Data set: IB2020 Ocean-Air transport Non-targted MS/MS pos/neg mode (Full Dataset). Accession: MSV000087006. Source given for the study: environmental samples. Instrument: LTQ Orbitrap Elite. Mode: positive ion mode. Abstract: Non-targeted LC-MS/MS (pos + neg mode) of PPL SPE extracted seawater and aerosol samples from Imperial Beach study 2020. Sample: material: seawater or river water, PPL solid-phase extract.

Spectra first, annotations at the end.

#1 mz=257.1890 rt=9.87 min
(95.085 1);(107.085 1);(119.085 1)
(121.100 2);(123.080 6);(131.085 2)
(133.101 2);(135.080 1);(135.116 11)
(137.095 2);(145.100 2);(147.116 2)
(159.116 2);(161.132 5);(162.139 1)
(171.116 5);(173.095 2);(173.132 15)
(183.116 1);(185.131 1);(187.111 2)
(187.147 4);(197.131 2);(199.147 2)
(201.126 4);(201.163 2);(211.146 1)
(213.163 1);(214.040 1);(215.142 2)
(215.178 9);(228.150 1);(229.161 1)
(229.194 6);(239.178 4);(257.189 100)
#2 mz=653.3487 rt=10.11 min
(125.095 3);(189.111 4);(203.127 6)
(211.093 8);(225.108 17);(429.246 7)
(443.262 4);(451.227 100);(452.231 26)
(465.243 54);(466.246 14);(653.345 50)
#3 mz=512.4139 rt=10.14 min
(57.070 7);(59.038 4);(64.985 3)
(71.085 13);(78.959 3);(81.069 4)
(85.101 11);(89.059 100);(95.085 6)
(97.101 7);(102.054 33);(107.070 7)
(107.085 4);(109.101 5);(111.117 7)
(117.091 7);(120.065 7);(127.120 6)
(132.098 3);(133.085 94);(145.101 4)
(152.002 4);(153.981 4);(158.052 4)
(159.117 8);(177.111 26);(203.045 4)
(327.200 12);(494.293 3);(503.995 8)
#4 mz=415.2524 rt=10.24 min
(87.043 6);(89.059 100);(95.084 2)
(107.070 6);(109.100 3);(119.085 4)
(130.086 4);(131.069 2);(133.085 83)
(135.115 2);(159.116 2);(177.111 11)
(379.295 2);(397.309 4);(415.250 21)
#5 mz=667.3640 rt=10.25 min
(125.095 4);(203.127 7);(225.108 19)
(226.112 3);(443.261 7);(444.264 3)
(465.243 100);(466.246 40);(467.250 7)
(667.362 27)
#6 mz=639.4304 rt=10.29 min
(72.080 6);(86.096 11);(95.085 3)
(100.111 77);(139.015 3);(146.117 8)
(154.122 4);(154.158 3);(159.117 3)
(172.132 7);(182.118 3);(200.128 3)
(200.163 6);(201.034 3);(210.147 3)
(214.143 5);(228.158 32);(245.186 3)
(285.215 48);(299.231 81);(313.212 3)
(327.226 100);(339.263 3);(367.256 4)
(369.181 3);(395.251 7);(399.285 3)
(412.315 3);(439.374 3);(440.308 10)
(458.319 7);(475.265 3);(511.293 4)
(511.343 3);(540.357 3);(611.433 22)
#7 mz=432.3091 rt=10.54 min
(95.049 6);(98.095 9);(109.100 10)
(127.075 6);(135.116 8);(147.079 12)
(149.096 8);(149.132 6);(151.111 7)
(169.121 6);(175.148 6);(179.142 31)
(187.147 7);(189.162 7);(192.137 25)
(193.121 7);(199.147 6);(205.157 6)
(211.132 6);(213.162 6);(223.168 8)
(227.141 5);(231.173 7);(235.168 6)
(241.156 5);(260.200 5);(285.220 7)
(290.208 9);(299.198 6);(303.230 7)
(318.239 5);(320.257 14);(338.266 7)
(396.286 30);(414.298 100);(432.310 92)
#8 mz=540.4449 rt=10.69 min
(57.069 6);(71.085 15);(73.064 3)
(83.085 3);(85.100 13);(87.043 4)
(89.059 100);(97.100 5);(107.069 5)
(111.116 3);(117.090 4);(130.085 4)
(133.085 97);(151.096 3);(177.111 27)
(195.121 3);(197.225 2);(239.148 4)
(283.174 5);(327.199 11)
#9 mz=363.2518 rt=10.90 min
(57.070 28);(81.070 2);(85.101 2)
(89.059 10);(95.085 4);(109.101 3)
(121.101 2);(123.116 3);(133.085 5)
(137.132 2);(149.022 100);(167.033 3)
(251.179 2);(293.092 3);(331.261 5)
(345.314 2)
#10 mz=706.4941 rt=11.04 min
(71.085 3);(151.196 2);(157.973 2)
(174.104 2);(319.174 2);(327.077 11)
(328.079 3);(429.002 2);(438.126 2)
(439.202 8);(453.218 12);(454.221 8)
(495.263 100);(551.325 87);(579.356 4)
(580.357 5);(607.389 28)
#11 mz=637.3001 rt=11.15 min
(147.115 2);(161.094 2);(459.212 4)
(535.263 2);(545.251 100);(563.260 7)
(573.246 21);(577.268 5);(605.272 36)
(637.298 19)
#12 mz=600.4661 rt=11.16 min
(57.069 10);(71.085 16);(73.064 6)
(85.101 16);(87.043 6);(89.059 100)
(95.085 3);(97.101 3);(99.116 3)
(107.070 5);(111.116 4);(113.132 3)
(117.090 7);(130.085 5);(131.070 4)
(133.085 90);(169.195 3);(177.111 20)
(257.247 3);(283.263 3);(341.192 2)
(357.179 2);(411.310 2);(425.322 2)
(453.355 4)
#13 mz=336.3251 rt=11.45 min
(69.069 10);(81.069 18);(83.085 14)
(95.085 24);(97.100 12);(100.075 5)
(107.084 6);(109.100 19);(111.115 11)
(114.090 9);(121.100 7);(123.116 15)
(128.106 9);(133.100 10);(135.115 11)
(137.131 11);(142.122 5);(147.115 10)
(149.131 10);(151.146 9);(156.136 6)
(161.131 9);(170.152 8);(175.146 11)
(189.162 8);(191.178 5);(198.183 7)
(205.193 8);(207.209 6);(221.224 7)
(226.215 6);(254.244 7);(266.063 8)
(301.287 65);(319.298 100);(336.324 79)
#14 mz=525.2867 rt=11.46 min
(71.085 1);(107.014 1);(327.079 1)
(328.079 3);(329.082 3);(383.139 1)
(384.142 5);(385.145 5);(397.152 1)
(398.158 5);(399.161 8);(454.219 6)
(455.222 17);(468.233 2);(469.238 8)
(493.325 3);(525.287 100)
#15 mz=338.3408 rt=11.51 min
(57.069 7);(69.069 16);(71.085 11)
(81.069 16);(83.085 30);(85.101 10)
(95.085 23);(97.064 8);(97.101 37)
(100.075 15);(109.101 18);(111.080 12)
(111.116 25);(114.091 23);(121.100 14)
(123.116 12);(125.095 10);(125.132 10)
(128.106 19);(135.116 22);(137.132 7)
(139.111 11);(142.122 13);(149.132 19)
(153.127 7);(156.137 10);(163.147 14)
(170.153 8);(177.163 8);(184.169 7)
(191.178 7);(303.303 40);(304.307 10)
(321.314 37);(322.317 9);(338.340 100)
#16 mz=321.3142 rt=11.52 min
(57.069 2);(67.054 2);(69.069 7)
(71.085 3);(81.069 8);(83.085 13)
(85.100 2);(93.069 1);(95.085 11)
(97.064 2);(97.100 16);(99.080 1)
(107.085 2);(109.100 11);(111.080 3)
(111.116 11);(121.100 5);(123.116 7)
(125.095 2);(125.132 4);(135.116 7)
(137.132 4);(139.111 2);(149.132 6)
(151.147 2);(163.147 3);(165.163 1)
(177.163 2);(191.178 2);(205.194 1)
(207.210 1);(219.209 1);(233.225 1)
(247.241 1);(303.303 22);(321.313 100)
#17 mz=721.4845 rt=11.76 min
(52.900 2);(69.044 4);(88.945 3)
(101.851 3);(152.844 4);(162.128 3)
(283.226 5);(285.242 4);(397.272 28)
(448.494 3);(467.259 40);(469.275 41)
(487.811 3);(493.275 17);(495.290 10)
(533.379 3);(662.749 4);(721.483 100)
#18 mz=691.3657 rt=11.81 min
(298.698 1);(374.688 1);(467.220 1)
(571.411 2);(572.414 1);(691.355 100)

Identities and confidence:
1 (257.1890): Fragment formulas: 173.132 C13H17+, 135.116 C10H15+. Ion formula C18H25O+; adduct and structure open. Estimated probability 1.00.
2 (653.3487): Ion C32H54NaO12+, likely [M+Na]+ of C32H54O12; structure open.
3 (512.4139): Fragments: 133.085 C6H13O3+, 89.059 C4H9O2+. Ion formula C26H58NO8+; adduct and structure open. Class: Organooxygen compounds. Estimated probability 0.99.
4 (415.2524): Nonaethylene glycol, OCCOCCOCCOCCOCCOCCOCCOCCOCCO or a close isomer (C18H38O10, [M+H]+). Class: Organooxygen compounds. Estimated probability 0.92.
Possible structures for C18H38O10 [M+H]+ (probability): Nonaethylene glycol, OCCOCCOCCOCCOCCOCCOCCOCCOCCO (45%); other (55%)
5 (667.3640): Ion C33H56NaO12+, likely [M+Na]+ of C33H56O12; structure open. Class: Glycerolipids.
Possible structures for C33H56O12 [M+Na]+ (probability): COC(=O)CCCCCCCC(=O)OCC(COC(=O)CCCCCCCC(=O)OC)OC(=O)CCCCCCCC(=O)OC (in silico) (20%); other (80%)
6 (639.4304): Ion C33H59N4O8+, likely [M+H]+ of C33H58N4O8; structure open. Class: Peptidomimetics. Estimated probability 0.97.
Possible structures for C33H58N4O8 [M+H]+ (probability): Sporidesmolide-I, CC(C)CC1N=C(O)C(C(C)C)N=C(O)C(C(C)C)OC(=O)C(CC(C)C)N(C)C(=O)C(C(C)C)N=C(O)C(C(C)C)OC1=O (30%); CC(C)CC1NC(=O)C(C(C)C)NC(=O)CC(C)COC(=O)C(CC(C)C)N(C)C(=O)C(C(C)C)NC(=O)C(C(C)C)OC1=O (15%); other (55%)
7 (432.3091): Ion formula C26H42NO4+; adduct and structure open.
8 (540.4449): Ion C28H62NO8+, likely [M+NH4]+ of C28H58O8; structure open. Class: Organooxygen compounds. Estimated probability 0.99.
Possible structures for C28H58O8 [M+NH4]+ (probability): CCCCCCCCCCCCCCOCCOCCOCCOCCOCCOCCOCCO (53%); other (47%)
9 (363.2518): Ion C22H35O4+, likely [M+H]+ of C22H34O4; structure open. Class: Benzene and substituted derivatives.
Possible structures for C22H34O4 [M+H]+ (probability): Diisoheptyl phthalate, CC(C)CCCCOC(=O)c1ccccc1C(=O)OCCCCC(C)C (20%); Diheptyl phthalate, CCCCCCCOC(=O)c1ccccc1C(=O)OCCCCCCC (20%); bis(2,4-dimethylpentan-3-yl) benzene-1,2-dicarboxylate, CC(C)C(OC(=O)c1ccccc1C(=O)OC(C(C)C)C(C)C)C(C)C (5%); other (55%)
10 (706.4941): Not annotated.
11 (637.3001): Ion C37H41N4O6+, likely [M+H]+ of C37H40N4O6; structure open.
Possible structures for C37H40N4O6 [M+H]+ (probability): C=Cc1c(C)c2cc3nc(c(CC(=O)OC)c4nc(cc5[nH]c(cc1[nH]2)c(C)c5CC)C(C)=C4C(=O)OC)C(=CCC(=O)OC)C3C (26%); C=Cc1c(C)c2cc3nc(c(CCC(=O)OC)c4nc(cc5[nH]c(cc1[nH]2)c(C)c5CC)C(C)=C4C(=O)OC)C(CCC(=O)O)=C3C (3%); other (71%)
12 (600.4661): [M+NH4]+, C30H62O10, CCCCCCCCCCCCOCCOCCOCCOCCOCCOCCOCCOCCOCCO, Polidocanol [level 2] Branching and double-bond position are not determined by this spectrum. (Organic oxygen compounds / Organooxygen compounds)
13 (336.3251): Ion formula C22H42NO+; adduct and structure open.
14 (525.2867): Unknown.
15 (338.3408): Main product ions: 303.303 C22H39+, 97.101 C7H13+. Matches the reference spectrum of FA 22:1 amide: C22H43NO, ion [M+H]+.
16 (321.3142): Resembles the [M+H-H2O]+ spectrum of FA 18:1 (m/z 265.2526); the precursor differs by +C4H8. (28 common, 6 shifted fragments) Ion formula C22H41O+. Likely change: C4H8 more (longer chain). May be an in-source fragment of 15.
17 (721.4845): No confident match or formula.
18 (691.3657): No annotation.
